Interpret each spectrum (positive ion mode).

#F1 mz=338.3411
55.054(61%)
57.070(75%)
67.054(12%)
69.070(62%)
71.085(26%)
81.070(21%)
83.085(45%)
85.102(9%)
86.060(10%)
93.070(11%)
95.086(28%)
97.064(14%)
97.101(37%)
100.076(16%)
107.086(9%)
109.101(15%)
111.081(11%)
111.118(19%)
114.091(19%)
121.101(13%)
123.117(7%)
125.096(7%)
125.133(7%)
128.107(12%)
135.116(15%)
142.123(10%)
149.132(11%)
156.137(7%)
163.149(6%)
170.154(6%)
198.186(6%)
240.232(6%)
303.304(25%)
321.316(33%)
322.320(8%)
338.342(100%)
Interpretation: C22H43NO, seen as [M+H]+: FA 22:1 amide. The chain is known only by its carbons and double bonds. Belongs to fatty acid amide. Observed at 11.5 min.
Assigned peaks: 55.054 = C4H7+ | 57.070 = C4H9+ | 67.054 = C5H7+ | 69.070 = C5H9+ | 71.085 = C5H11+ | 81.070 = C6H9+ | 83.085 = C6H11+ | 85.102 = C6H13+ | 86.060 = C4H8NO+ | 93.070 = C7H9+ | 95.086 = C7H11+ | 97.064 = C6H9O+ | 97.101 = C7H13+ | 100.076 = C5H10NO+ | 107.086 = C8H11+ | 109.101 = C8H13+ | 111.081 = C7H11O+ | 111.118 = C8H15+ | 114.091 = C6H12NO+ | 121.101 = C9H13+ | 123.117 = C9H15+ | 125.096 = C8H13O+ | 125.133 = C9H17+ | 128.107 = C7H14NO+ | 135.116 = C10H15+ | 142.123 = C8H16NO+ | 149.132 = C11H17+ | 156.137 = C9H18NO+ | 163.149 = C12H19+ | 170.154 = C10H20NO+ | 198.186 = C12H24NO+ | 240.232 = C15H30NO+ | 303.304 = C22H39+ | 321.316 = C22H41O+ | 338.342 = C22H44NO+ (precursor)

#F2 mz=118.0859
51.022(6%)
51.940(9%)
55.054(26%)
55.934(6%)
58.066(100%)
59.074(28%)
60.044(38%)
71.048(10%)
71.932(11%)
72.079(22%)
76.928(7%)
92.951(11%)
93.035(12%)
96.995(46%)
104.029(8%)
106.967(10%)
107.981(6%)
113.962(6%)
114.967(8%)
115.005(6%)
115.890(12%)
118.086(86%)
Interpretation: Ion formula C5H12NO2+; adduct and structure open. Estimated probability 1.00. Observed at 6.1 min.
Assigned peaks: 55.054 = C4H7+ | 58.066 = C3H8N+ | 60.044 = C2H6NO+ | 118.086 = C5H12NO2+ (precursor)

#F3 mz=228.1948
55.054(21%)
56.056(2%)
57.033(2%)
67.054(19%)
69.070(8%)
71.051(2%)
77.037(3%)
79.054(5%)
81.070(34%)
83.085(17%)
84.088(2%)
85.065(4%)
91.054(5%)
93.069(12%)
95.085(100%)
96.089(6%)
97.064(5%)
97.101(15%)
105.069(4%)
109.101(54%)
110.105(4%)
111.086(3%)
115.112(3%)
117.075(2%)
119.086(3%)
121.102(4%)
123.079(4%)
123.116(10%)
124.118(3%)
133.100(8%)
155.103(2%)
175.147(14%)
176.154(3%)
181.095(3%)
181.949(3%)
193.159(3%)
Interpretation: Ion formula C13H26NO2+; adduct and structure open. Estimated probability 1.00. Observed at 8.2 min.
Assigned peaks: 55.054 = C4H7+ | 67.054 = C5H7+ | 69.070 = C5H9+ | 79.054 = C6H7+ | 81.070 = C6H9+ | 83.085 = C6H11+ | 91.054 = C7H7+ | 93.069 = C7H9+ | 95.085 = C7H11+ | 97.064 = C6H9O+ | 97.101 = C7H13+ | 109.101 = C8H13+ | 121.102 = C9H13+ | 123.116 = C9H15+ | 133.100 = C10H13+ | 175.147 = C13H19+

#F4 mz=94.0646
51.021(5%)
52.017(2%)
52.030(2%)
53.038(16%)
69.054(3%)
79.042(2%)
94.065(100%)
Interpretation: Ion formula C6H8N+; adduct and structure open. Estimated probability 0.98. Observed at 14.0 min.
Assigned peaks: 53.038 = C4H5+ | 79.042 = C5H5N+• | 94.065 = C6H8N+ (precursor)

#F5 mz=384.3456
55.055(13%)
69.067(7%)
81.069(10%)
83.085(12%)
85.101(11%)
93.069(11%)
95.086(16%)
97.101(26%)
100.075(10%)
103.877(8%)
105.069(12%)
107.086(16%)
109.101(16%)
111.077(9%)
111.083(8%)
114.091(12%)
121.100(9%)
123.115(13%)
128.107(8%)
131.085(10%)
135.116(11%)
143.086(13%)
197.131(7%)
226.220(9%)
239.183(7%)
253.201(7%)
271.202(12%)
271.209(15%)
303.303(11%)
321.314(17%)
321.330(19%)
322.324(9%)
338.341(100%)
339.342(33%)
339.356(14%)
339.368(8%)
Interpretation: Likely formula C23H45NO3 ([M+H]+, ion C23H46NO3+). Estimated probability 0.94. Observed at 11.3 min.
Assigned peaks: 55.055 = C4H7+ | 81.069 = C6H9+ | 83.085 = C6H11+ | 85.101 = C6H13+ | 93.069 = C7H9+ | 95.086 = C7H11+ | 97.101 = C7H13+ | 100.075 = C5H10NO+ | 105.069 = C8H9+ | 107.086 = C8H11+ | 109.101 = C8H13+ | 114.091 = C6H12NO+ | 128.107 = C7H14NO+ | 131.085 = C10H11+ | 135.116 = C10H15+ | 143.086 = C11H11+ | 303.303 = C22H39+ | 321.314 = C22H41O+ | 338.341 = C22H44NO+

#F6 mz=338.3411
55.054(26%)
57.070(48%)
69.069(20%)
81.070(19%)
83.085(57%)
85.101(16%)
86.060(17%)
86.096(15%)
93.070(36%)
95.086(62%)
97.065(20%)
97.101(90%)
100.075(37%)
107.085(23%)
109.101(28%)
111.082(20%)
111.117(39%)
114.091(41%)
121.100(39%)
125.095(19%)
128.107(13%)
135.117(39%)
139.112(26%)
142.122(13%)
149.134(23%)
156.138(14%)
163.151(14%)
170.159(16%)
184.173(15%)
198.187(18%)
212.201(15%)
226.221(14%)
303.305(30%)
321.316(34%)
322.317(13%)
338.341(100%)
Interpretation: Ion formula C22H44NO+; adduct and structure open. Estimated probability 1.00. Observed at 11.0 min.
Assigned peaks: 55.054 = C4H7+ | 57.070 = C4H9+ | 69.069 = C5H9+ | 81.070 = C6H9+ | 83.085 = C6H11+ | 85.101 = C6H13+ | 86.060 = C4H8NO+ | 86.096 = C5H12N+ | 93.070 = C7H9+ | 95.086 = C7H11+ | 97.065 = C6H9O+ | 97.101 = C7H13+ | 100.075 = C5H10NO+ | 107.085 = C8H11+ | 109.101 = C8H13+ | 111.117 = C8H15+ | 114.091 = C6H12NO+ | 121.100 = C9H13+ | 128.107 = C7H14NO+ | 135.117 = C10H15+ | 139.112 = C9H15O+ | 142.122 = C8H16NO+ | 156.138 = C9H18NO+ | 212.201 = C13H26NO+ | 303.305 = C22H39+ | 321.316 = C22H41O+ | 338.341 = C22H44NO+ (precursor)

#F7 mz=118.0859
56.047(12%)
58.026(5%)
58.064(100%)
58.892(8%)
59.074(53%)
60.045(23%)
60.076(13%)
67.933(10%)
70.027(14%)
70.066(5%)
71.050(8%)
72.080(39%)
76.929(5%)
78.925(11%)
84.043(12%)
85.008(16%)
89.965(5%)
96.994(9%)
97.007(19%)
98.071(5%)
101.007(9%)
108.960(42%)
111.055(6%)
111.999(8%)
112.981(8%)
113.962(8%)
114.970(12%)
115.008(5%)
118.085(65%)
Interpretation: Ion formula C5H12NO2+; adduct and structure open. Class: Carboxylic acids and derivatives. Estimated probability 1.00. Observed at 1.5 min.
Assigned peaks: 58.064 = C3H8N+ | 60.045 = C2H6NO+ | 71.050 = C4H7O+ | 72.080 = C4H10N+ | 118.085 = C5H12NO2+ (precursor)

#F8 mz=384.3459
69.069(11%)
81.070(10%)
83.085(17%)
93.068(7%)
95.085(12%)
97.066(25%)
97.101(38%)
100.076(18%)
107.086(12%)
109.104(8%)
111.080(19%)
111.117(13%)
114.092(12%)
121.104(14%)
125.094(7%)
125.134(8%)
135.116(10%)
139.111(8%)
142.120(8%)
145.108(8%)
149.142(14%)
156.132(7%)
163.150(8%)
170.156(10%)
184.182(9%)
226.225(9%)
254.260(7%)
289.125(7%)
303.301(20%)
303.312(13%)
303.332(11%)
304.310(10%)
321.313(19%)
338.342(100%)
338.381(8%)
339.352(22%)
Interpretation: Ion formula C23H46NO3+; adduct and structure open. Estimated probability 0.99. Observed at 12.3 min.
Assigned peaks: 69.069 = C5H9+ | 81.070 = C6H9+ | 83.085 = C6H11+ | 95.085 = C7H11+ | 97.066 = C6H9O+ | 97.101 = C7H13+ | 100.076 = C5H10NO+ | 107.086 = C8H11+ | 111.080 = C7H11O+ | 111.117 = C8H15+ | 114.092 = C6H12NO+ | 135.116 = C10H15+ | 139.111 = C9H15O+ | 338.342 = C22H44NO+

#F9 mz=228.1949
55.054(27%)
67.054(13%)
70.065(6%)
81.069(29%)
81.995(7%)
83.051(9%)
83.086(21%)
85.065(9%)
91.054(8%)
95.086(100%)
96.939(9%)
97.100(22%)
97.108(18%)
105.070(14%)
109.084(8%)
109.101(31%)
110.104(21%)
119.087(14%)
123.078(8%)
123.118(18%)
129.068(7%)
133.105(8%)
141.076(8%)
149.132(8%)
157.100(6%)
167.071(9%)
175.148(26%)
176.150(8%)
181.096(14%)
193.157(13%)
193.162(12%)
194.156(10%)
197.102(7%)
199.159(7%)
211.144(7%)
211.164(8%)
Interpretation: Ion formula C13H26NO2+; adduct and structure open. Estimated probability 0.99. Observed at 12.5 min.
Assigned peaks: 55.054 = C4H7+ | 67.054 = C5H7+ | 70.065 = C4H8N+ | 81.069 = C6H9+ | 83.086 = C6H11+ | 85.065 = C5H9O+ | 91.054 = C7H7+ | 95.086 = C7H11+ | 97.100 = C7H13+ | 105.070 = C8H9+ | 109.101 = C8H13+ | 123.118 = C9H15+ | 149.132 = C11H17+ | 175.148 = C13H19+

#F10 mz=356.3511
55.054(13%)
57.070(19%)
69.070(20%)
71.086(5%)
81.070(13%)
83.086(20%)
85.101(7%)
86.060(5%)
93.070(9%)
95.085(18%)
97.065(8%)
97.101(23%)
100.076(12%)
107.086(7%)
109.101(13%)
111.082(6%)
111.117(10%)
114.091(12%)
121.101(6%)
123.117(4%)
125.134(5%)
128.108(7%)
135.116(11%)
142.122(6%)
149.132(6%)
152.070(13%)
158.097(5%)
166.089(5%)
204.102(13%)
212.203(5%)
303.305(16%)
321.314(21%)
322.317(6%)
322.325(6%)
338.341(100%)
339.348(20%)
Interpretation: Ion formula C22H46NO2+; adduct and structure open. Estimated probability 0.98. Observed at 10.5 min.
Assigned peaks: 55.054 = C4H7+ | 57.070 = C4H9+ | 69.070 = C5H9+ | 71.086 = C5H11+ | 81.070 = C6H9+ | 83.086 = C6H11+ | 85.101 = C6H13+ | 86.060 = C4H8NO+ | 93.070 = C7H9+ | 95.085 = C7H11+ | 97.065 = C6H9O+ | 97.101 = C7H13+ | 100.076 = C5H10NO+ | 107.086 = C8H11+ | 109.101 = C8H13+ | 111.117 = C8H15+ | 114.091 = C6H12NO+ | 121.101 = C9H13+ | 123.117 = C9H15+ | 128.108 = C7H14NO+ | 135.116 = C10H15+ | 142.122 = C8H16NO+ | 149.132 = C11H17+ | 303.305 = C22H39+ | 321.314 = C22H41O+ | 338.341 = C22H44NO+

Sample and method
Organism or sample type: Dictyotales
Instrument: UHPLC-ESI-MS qTof
Preparation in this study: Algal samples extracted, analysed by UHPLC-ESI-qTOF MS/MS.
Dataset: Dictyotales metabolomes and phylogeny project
